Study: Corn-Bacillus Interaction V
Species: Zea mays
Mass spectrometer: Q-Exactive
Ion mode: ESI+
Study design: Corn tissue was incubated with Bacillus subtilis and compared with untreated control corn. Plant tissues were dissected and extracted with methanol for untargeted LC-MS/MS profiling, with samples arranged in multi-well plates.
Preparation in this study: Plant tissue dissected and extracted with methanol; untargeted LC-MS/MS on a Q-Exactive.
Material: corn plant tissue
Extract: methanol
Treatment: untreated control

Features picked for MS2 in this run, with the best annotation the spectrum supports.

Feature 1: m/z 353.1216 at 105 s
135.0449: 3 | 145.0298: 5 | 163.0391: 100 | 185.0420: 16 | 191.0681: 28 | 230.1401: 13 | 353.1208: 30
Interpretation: Ion C15H22NaO8+, likely [M+Na]+ of C15H22O8; structure open. Likely class: Organooxygen compounds. Estimated probability 0.97.
Peaks: 163.0391 = C9H7O3+; 185.0420 = C6H10NaO5+; 191.0681 = C9H12NaO3+; 353.1208 = C15H22NaO8+ (precursor)

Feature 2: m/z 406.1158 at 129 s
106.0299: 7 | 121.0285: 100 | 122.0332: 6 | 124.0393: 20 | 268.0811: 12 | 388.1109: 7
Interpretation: Ion C19H20NO9+, likely [M+H]+ of C19H19NO9; structure open. Estimated probability 0.98.
Possible structures for C19H19NO9 [M+H]+ (probability): O=C(OCC1OC(OC(=O)c2ccc(O)cc2)C(O)C(O)C1O)c1cccnc1 (in silico) 0.16; O=C(OCC1OC(OC(=O)c2cccnc2)C(O)C(O)C1O)c1ccc(O)cc1 (in silico) 0.03; not listed 0.81
Peaks: 121.0285 = C7H5O2+; 124.0393 = C6H6NO2+; 268.0811 = C12H14NO6+

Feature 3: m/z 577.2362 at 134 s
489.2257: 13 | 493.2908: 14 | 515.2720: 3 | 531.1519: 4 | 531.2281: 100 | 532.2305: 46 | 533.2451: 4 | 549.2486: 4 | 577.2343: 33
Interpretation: Ion C33H35F2N2O3S+; neutral C33H34F2N2O3S, RDBE 17; structure open.
Peaks: 531.2281 = C32H33F2N2OS+ loss of CH2O2; 577.2343 = C33H35F2N2O3S+ (precursor)
